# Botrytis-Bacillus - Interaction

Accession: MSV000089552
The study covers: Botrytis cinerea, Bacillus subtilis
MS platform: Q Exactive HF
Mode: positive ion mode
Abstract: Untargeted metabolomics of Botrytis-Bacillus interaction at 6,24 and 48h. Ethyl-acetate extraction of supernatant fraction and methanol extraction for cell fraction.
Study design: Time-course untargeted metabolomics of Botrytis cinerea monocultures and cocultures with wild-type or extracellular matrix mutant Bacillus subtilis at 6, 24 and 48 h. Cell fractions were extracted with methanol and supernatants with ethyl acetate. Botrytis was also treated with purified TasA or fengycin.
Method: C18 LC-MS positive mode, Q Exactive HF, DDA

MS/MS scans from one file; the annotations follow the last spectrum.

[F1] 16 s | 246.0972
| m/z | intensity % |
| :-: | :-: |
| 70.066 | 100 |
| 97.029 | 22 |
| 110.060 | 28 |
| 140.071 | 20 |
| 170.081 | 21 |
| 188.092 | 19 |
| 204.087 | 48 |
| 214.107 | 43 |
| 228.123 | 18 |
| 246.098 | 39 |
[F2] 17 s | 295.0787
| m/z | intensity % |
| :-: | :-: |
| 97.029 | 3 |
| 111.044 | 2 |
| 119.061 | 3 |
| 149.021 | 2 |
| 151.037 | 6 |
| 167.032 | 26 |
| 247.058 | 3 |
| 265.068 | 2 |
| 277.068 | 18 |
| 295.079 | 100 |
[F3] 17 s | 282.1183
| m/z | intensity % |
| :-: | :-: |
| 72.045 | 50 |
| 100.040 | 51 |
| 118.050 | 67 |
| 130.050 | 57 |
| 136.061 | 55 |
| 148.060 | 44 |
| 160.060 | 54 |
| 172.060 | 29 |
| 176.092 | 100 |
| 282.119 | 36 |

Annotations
F1 (246.0972): Ion formula C10H16NO6+; adduct and structure open.
Fragment ions: 70.066 = C4H8N+; 97.029 = C5H5O2+; 110.060 = C6H8NO+; 140.071 = C7H10NO2+; 170.081 = C8H12NO3+ loss of C2H4O3; 188.092 = C8H14NO4+ loss of C2H2O2; 204.087 = C8H14NO5+ loss of C2H2O; 246.098 = C10H16NO6+ precursor
F2 (295.0787): Ion C12H16NaO7+, likely [M+Na]+ of C12H16O7; structure open. Confidence 0.93.
Fragment ions: 97.029 = C5H5O2+; 111.044 = C6H7O2+; 149.021 = C6H6NaO3+; 151.037 = C6H8NaO3+; 167.032 = C6H8NaO4+; 247.058 = C11H12NaO5+ loss of CH4O2; 265.068 = C11H14NaO6+ loss of CH2O; 277.068 = C12H14NaO6+ loss of H2O; 295.079 = C12H16NaO7+ precursor
F3 (282.1183): Ion C10H20NO8+, likely [M+H]+ of C10H19NO8; structure open. Likely class: Carboxylic acids and derivatives.
Fragment ions: 72.045 = C3H6NO+; 100.040 = C4H6NO2+; 118.050 = C4H8NO3+; 130.050 = C5H8NO3+; 136.061 = C4H10NO4+; 148.060 = C5H10NO4+; 160.060 = C6H10NO4+; 172.060 = C7H10NO4+; 176.092 = C7H14NO4+; 282.119 = C10H20NO8+ precursor
